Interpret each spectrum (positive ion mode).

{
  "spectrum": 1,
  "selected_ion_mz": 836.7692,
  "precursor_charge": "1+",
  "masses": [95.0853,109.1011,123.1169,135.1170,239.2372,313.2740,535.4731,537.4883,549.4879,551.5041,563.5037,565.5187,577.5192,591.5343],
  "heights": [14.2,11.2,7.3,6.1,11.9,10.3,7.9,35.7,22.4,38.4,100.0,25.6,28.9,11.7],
  "ion": ["C7H11+","C8H13+","C9H15+","C10H15+","C16H31O+","C19H37O3+","C34H63O4+","C34H65O4+","C35H65O4+","C35H67O4+","C36H67O4+","C36H69O4+","C37H69O4+","C38H71O4+"]
}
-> triacylglycerol; TG 49:1; C52H98O6; [M+NH4]+. Sum composition; the individual chains are not resolved. RT = 1670 s

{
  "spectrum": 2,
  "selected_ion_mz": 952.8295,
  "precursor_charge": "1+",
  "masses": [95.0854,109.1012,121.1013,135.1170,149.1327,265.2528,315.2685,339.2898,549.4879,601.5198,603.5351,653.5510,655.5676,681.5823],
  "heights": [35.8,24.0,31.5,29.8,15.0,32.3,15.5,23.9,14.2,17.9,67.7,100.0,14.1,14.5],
  "ion": ["C7H11+","C8H13+","C9H13+","C10H15+","C11H17+","C18H33O+","C22H35O+","C21H39O3+","C35H65O4+","C39H69O4+","C39H71O4+","C43H73O4+","C43H75O4+","C45H77O4+"]
}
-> [M+NH4]+ of TG 58:6, C61H106O6 (rule-based lipid annotation). Only the total of carbons and double bonds is known. RT = 1664 s

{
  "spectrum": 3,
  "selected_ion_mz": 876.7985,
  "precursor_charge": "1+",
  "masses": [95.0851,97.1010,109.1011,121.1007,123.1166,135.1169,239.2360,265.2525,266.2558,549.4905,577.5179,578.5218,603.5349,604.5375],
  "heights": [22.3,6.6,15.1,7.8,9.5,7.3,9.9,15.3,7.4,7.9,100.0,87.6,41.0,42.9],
  "ion": ["C7H11+","C7H13+","C8H13+","C9H13+","C9H15+","C10H15+","C16H31O+","C18H33O+","","","C37H69O4+","","C39H71O4+",""]
}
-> Lipid: TG 52:2 (C55H102O6, [M+NH4]+). RT = 1673 s

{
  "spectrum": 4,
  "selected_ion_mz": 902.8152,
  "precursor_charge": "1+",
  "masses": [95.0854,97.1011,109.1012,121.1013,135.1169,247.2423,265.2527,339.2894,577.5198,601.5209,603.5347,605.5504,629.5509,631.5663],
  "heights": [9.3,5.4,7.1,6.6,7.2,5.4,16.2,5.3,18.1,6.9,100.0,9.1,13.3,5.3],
  "ion": ["C7H11+","C7H13+","C8H13+","C9H13+","C10H15+","C18H31+","C18H33O+","C21H39O3+","C37H69O4+","C39H69O4+","C39H71O4+","C39H73O4+","C41H73O4+","C41H75O4+"]
}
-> Lipid: TG 54:3 (C57H104O6, [M+NH4]+). RT = 1682 s

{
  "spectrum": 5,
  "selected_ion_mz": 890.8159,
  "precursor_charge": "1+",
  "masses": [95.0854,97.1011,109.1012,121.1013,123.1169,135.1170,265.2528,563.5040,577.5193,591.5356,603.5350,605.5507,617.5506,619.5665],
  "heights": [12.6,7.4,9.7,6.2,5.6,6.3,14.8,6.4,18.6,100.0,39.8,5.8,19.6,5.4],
  "ion": ["C7H11+","C7H13+","C8H13+","C9H13+","C9H15+","C10H15+","C18H33O+","C36H67O4+","C37H69O4+","C38H71O4+","C39H71O4+","C39H73O4+","C40H73O4+","C40H75O4+"]
}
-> Lipid: TG 53:2 (C56H104O6, [M+NH4]+). RT = 1687 s

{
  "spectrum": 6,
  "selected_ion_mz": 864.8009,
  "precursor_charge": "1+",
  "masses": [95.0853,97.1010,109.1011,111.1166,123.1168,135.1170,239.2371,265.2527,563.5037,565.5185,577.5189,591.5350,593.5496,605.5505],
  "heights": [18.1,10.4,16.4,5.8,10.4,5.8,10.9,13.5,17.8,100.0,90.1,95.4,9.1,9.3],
  "ion": ["C7H11+","C7H13+","C8H13+","C8H15+","C9H15+","C10H15+","C16H31O+","C18H33O+","C36H67O4+","C36H69O4+","C37H69O4+","C38H71O4+","C38H73O4+","C39H73O4+"]
}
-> Level 3: TG 51:1 | C54H102O6 | [M+NH4]+. Sum composition; the individual chains are not resolved. RT = 1687 s

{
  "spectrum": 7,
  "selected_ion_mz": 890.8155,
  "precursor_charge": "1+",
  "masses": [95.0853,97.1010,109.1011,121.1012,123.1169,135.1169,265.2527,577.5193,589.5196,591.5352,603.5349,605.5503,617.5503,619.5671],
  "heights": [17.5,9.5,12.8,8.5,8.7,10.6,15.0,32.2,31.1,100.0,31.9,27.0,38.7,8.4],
  "ion": ["C7H11+","C7H13+","C8H13+","C9H13+","C9H15+","C10H15+","C18H33O+","C37H69O4+","C38H69O4+","C38H71O4+","C39H71O4+","C39H73O4+","C40H73O4+","C40H75O4+"]
}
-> triacylglycerol; TG 53:2; C56H104O6; [M+NH4]+. RT = 1695 s

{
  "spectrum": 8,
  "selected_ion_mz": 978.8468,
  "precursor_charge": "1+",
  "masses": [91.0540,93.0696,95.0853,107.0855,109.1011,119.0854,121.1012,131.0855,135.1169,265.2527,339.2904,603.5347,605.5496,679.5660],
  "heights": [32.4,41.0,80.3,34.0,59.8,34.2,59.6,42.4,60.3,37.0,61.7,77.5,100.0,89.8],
  "ion": ["C7H7+","C7H9+","C7H11+","C8H11+","C8H13+","C9H11+","C9H13+","C10H11+","C10H15+","C18H33O+","C21H39O3+","C39H71O4+","C39H73O4+","C45H75O4+"]
}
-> [M+NH4]+ of TG 60:7, C63H108O6 (rule-based lipid annotation). RT = 1677 s

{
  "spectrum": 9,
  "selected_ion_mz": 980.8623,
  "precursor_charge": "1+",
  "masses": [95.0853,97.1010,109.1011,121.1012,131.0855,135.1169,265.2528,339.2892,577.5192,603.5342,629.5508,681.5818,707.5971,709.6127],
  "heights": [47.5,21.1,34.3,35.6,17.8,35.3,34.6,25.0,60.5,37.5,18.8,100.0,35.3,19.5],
  "ion": ["C7H11+","C7H13+","C8H13+","C9H13+","C10H11+","C10H15+","C18H33O+","C21H39O3+","C37H69O4+","C39H71O4+","C41H73O4+","C45H77O4+","C47H79O4+","C47H81O4+"]
}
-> Level 3: TG 60:6 | C63H110O6 | [M+NH4]+. RT = 1689 s

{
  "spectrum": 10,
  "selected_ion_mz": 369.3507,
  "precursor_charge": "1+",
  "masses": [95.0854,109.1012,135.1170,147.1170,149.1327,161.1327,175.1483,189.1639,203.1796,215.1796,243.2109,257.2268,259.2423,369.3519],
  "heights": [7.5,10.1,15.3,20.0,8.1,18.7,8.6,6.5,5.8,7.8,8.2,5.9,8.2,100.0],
  "ion": ["C7H11+","C8H13+","C10H15+","C11H15+","C11H17+","C12H17+","C13H19+","C14H21+","C15H23+","C16H23+","C18H27+","C19H29+","C19H31+","C27H45+ (precursor)"]
}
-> Ion formula C27H45+; adduct and structure open. Class: Steroids and steroid derivatives. RT = 1662 s

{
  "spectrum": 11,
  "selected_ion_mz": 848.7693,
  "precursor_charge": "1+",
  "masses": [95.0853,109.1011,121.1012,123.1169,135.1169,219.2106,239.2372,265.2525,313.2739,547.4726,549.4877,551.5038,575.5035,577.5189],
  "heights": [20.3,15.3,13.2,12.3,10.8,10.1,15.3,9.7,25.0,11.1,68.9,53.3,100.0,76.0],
  "ion": ["C7H11+","C8H13+","C9H13+","C9H15+","C10H15+","C16H27+","C16H31O+","C18H33O+","C19H37O3+","C35H63O4+","C35H65O4+","C35H67O4+","C37H67O4+","C37H69O4+"]
}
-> [M+NH4]+ of TG 50:2, C53H98O6 (rule-based lipid annotation). RT = 1663 s

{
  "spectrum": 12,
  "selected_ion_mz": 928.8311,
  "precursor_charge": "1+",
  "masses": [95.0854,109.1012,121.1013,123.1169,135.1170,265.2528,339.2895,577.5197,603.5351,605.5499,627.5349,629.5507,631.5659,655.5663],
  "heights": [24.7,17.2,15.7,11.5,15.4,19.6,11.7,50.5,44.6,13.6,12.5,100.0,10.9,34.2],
  "ion": ["C7H11+","C8H13+","C9H13+","C9H15+","C10H15+","C18H33O+","C21H39O3+","C37H69O4+","C39H71O4+","C39H73O4+","C41H71O4+","C41H73O4+","C41H75O4+","C43H75O4+"]
}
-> triacylglycerol; TG 56:4; C59H106O6; [M+NH4]+. Only the total of carbons and double bonds is known. RT = 1686 s

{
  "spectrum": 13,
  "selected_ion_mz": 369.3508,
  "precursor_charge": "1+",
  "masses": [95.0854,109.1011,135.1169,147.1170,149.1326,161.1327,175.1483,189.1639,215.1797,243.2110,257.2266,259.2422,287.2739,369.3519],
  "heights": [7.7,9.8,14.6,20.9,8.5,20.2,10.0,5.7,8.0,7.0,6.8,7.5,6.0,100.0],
  "ion": ["C7H11+","C8H13+","C10H15+","C11H15+","C11H17+","C12H17+","C13H19+","C14H21+","C16H23+","C18H27+","C19H29+","C19H31+","C21H35+","C27H45+ (precursor)"]
}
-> Ion formula C27H45+; adduct and structure open. Class: Steroids and steroid derivatives. RT = 1680 s

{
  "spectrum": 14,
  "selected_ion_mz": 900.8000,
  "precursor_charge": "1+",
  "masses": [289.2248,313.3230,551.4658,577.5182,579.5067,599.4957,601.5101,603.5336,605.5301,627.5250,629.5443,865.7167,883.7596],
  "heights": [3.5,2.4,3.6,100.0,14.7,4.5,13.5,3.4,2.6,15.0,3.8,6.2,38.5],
  "ion": ["","","","C37H69O4+","","","","","","C40H69NO4+•","","",""]
}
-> Likely formula C57H102O6 ([M+NH4]+, ion C57H106NO6+). RT = 1672 s

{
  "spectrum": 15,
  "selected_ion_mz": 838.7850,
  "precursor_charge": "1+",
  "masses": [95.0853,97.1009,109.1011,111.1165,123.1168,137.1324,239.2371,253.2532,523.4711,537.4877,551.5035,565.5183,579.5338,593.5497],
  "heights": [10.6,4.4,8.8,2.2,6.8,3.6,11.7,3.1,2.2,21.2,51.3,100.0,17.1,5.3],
  "ion": ["C7H11+","C7H13+","C8H13+","","C9H15+","","C16H31O+","","","C34H65O4+","C35H67O4+","C36H69O4+","C37H71O4+","C38H73O4+"]
}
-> Lipid: TG 49:0 (C52H100O6, [M+NH4]+). Sum composition; the individual chains are not resolved. RT = 1694 s

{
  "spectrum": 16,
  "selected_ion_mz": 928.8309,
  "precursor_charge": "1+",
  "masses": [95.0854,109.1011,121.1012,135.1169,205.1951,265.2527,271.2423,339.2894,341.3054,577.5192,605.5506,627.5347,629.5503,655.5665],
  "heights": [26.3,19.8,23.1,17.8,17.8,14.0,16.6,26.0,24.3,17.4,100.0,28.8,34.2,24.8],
  "ion": ["C7H11+","C8H13+","C9H13+","C10H15+","C15H25+","C18H33O+","C20H31+","C21H39O3+","C21H41O3+","C37H69O4+","C39H73O4+","C41H71O4+","C41H73O4+","C43H75O4+"]
}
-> [M+NH4]+ of TG 56:4, C59H106O6 (rule-based lipid annotation). RT = 1696 s

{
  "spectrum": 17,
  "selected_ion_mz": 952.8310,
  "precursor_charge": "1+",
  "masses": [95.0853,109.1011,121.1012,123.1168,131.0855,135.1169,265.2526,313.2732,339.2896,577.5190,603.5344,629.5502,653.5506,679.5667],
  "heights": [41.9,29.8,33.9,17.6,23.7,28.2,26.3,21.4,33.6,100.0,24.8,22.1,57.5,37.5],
  "ion": ["C7H11+","C8H13+","C9H13+","C9H15+","C10H11+","C10H15+","C18H33O+","C19H37O3+","C21H39O3+","C37H69O4+","C39H71O4+","C41H73O4+","C43H73O4+","C45H75O4+"]
}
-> Level 3: TG 58:6 | C61H106O6 | [M+NH4]+. RT = 1671 s

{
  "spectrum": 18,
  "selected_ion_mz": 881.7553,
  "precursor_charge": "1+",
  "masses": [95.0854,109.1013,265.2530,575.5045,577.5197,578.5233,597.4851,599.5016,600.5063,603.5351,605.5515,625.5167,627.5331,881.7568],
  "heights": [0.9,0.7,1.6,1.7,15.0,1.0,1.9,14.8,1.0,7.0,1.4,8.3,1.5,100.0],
  "ion": ["C7H11+","C8H13+","C18H33O+","C37H67O4+","C37H69O4+","","C37H66NaO4+","","","","C39H73O4+","C39H70NaO4+","","C55H102NaO6+ (precursor)"]
}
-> Likely formula C55H102O6 ([M+Na]+, ion C55H102NaO6+). Class: Glycerolipids. RT = 1681 s

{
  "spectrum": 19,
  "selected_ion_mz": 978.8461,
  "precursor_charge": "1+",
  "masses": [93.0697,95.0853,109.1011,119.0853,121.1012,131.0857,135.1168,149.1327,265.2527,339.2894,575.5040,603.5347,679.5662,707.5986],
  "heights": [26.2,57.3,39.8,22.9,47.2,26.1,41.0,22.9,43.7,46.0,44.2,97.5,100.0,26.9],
  "ion": ["C7H9+","C7H11+","C8H13+","C9H11+","C9H13+","C10H11+","C10H15+","C11H17+","C18H33O+","C21H39O3+","C37H67O4+","C39H71O4+","C45H75O4+","C47H79O4+"]
}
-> triacylglycerol; TG 60:7; C63H108O6; [M+NH4]+. RT = 1668 s

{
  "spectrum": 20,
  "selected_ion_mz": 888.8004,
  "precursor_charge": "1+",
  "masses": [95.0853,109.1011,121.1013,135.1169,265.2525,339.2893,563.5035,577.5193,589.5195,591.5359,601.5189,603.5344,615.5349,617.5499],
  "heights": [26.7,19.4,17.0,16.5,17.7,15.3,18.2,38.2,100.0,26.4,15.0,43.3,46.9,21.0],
  "ion": ["C7H11+","C8H13+","C9H13+","C10H15+","C18H33O+","C21H39O3+","C36H67O4+","C37H69O4+","C38H69O4+","C38H71O4+","C39H69O4+","C39H71O4+","C40H71O4+","C40H73O4+"]
}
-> Level 3: TG 53:3 | C56H102O6 | [M+NH4]+. RT = 1672 s

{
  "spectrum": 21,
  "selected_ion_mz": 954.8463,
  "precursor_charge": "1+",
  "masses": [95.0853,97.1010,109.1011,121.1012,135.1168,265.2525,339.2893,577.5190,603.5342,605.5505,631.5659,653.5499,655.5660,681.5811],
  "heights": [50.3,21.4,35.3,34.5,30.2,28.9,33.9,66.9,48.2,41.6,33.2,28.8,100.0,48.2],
  "ion": ["C7H11+","C7H13+","C8H13+","C9H13+","C10H15+","C18H33O+","C21H39O3+","C37H69O4+","C39H71O4+","C39H73O4+","C41H75O4+","C43H73O4+","C43H75O4+","C45H77O4+"]
}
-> Lipid: TG 58:5 (C61H108O6, [M+NH4]+). Sum composition; the individual chains are not resolved. RT = 1693 s

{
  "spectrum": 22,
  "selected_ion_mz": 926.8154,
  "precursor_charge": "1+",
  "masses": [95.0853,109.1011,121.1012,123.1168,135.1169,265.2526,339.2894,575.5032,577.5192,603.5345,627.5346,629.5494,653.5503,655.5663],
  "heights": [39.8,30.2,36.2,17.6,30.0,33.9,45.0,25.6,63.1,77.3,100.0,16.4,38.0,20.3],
  "ion": ["C7H11+","C8H13+","C9H13+","C9H15+","C10H15+","C18H33O+","C21H39O3+","C37H67O4+","C37H69O4+","C39H71O4+","C41H71O4+","C41H73O4+","C43H73O4+","C43H75O4+"]
}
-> triacylglycerol; TG 56:5; C59H104O6; [M+NH4]+. RT = 1665 s

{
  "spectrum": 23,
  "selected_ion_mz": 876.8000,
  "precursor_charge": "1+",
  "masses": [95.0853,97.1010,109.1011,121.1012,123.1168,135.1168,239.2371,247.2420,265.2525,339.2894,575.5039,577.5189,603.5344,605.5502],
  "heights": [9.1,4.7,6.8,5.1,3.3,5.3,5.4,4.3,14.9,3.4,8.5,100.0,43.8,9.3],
  "ion": ["C7H11+","C7H13+","C8H13+","C9H13+","","C10H15+","C16H31O+","C18H31+","C18H33O+","","C37H67O4+","C37H69O4+","C39H71O4+","C39H73O4+"]
}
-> Lipid: TG 52:2 (C55H102O6, [M+NH4]+). RT = 1680 s

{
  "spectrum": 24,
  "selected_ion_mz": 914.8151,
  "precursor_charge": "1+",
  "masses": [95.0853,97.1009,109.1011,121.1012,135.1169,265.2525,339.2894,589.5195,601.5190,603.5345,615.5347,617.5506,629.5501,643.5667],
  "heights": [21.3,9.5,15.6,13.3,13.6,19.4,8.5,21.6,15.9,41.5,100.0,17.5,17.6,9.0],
  "ion": ["C7H11+","C7H13+","C8H13+","C9H13+","C10H15+","C18H33O+","C21H39O3+","C38H69O4+","C39H69O4+","C39H71O4+","C40H71O4+","C40H73O4+","C41H73O4+","C42H75O4+"]
}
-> Lipid: TG 55:4 (C58H104O6, [M+NH4]+). RT = 1668 s

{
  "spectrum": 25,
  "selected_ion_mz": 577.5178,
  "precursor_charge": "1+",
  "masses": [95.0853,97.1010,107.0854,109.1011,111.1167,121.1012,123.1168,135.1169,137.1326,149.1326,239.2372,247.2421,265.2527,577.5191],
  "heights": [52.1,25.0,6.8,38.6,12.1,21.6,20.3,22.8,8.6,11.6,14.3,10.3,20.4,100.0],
  "ion": ["C7H11+","C7H13+","C8H11+","C8H13+","C8H15+","C9H13+","C9H15+","C10H15+","C10H17+","C11H17+","C16H31O+","C18H31+","C18H33O+","C37H69O4+ (precursor)"]
}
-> Ion formula C37H69O4+; adduct and structure open. Class: Glycerolipids. RT = 1679 s

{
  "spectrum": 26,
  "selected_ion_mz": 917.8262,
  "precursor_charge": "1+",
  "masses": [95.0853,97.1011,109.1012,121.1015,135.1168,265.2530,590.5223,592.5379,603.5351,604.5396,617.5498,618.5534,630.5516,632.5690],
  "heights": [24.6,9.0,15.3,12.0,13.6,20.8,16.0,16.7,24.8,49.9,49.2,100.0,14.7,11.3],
  "ion": ["C7H11+","C7H13+","C8H13+","C9H13+","C10H15+","C18H33O+","","","C39H71O4+","","C40H73O4+","","",""]
}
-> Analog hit: TG 53:3 | [M+NH4]+ | delta +29.0265 | +CH3N. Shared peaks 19, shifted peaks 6. Ion C57H109N2O6+, neutral C57H105NO6. The scaffold is a hypothesis. RT = 1685 s

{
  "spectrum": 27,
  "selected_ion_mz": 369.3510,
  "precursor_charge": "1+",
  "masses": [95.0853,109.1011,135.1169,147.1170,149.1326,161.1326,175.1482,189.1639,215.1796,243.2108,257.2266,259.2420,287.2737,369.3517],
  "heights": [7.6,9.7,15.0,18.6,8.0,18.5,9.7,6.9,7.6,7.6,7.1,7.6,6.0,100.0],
  "ion": ["C7H11+","C8H13+","C10H15+","C11H15+","C11H17+","C12H17+","C13H19+","C14H21+","C16H23+","C18H27+","C19H29+","C19H31+","C21H35+","C27H45+ (precursor)"]
}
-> Ion formula C27H45+; adduct and structure open. Class: Steroids and steroid derivatives. RT = 1689 s

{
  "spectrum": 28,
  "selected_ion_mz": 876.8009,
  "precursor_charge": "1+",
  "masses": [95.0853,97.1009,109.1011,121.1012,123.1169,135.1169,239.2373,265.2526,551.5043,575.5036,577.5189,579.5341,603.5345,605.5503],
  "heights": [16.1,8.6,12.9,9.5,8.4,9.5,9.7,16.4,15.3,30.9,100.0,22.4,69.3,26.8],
  "ion": ["C7H11+","C7H13+","C8H13+","C9H13+","C9H15+","C10H15+","C16H31O+","C18H33O+","C35H67O4+","C37H67O4+","C37H69O4+","C37H71O4+","C39H71O4+","C39H73O4+"]
}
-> Lipid: TG 52:2 (C55H102O6, [M+NH4]+). RT = 1688 s

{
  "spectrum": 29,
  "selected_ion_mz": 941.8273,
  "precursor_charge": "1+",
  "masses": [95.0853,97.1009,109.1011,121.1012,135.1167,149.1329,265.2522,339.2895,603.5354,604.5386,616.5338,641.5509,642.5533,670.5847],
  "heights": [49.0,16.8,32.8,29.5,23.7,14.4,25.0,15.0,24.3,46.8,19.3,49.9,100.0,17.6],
  "ion": ["C7H11+","C7H13+","C8H13+","C9H13+","C10H15+","C11H17+","C18H33O+","C21H39O3+","C39H71O4+","","","C42H73O4+","",""]
}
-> Ion formula C59H109N2O6+; adduct and structure open. This ion alone may not settle the call. RT = 1670 s

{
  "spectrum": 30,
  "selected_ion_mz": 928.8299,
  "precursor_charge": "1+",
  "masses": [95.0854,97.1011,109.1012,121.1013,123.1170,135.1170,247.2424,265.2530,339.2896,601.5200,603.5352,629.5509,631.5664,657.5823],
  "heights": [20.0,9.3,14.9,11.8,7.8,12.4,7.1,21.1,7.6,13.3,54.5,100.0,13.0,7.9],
  "ion": ["C7H11+","C7H13+","C8H13+","C9H13+","C9H15+","C10H15+","C18H31+","C18H33O+","C21H39O3+","C39H69O4+","C39H71O4+","C41H73O4+","C41H75O4+","C43H77O4+"]
}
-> [M+NH4]+ of TG 56:4, C59H106O6 (rule-based lipid annotation). Sum composition; the individual chains are not resolved. RT = 1679 s

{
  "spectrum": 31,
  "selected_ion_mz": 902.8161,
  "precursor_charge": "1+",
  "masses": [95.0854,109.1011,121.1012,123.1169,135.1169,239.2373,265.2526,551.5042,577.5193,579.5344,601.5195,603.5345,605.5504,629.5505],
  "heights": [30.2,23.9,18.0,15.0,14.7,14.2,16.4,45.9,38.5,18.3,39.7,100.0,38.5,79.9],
  "ion": ["C7H11+","C8H13+","C9H13+","C9H15+","C10H15+","C16H31O+","C18H33O+","C35H67O4+","C37H69O4+","C37H71O4+","C39H69O4+","C39H71O4+","C39H73O4+","C41H73O4+"]
}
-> Level 3: TG 54:3 | C57H104O6 | [M+NH4]+. RT = 1690 s

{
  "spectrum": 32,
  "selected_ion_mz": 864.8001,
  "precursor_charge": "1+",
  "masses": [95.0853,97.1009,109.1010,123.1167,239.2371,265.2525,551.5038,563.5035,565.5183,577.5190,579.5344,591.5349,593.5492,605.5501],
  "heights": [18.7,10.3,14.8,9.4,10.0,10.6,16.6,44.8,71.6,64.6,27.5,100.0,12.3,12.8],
  "ion": ["C7H11+","C7H13+","C8H13+","C9H15+","C16H31O+","C18H33O+","C35H67O4+","C36H67O4+","C36H69O4+","C37H69O4+","C37H71O4+","C38H71O4+","C38H73O4+","C39H73O4+"]
}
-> triacylglycerol; TG 51:1; C54H102O6; [M+NH4]+. RT = 1697 s

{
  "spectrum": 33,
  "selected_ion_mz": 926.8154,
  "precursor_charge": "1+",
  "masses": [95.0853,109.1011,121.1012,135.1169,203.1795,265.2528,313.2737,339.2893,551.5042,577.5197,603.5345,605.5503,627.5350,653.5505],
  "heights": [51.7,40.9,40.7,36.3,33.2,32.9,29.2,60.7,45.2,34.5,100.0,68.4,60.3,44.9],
  "ion": ["C7H11+","C8H13+","C9H13+","C10H15+","C15H23+","C18H33O+","C19H37O3+","C21H39O3+","C35H67O4+","C37H69O4+","C39H71O4+","C39H73O4+","C41H71O4+","C43H73O4+"]
}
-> Lipid: TG 56:5 (C59H104O6, [M+NH4]+). RT = 1674 s

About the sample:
Organism: Homo sapiens
Instrument: LTQ Orbitrap Velos
Time: 24 h post infection
Strain: Huh7 cell line
Method: positive ion mode lipidomics, LC-MS/MS
Material: cultured cells (lipid extract)
Treatment: mock infection
Dataset: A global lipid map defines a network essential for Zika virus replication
Tags: lipidomics, Zika virus
Repository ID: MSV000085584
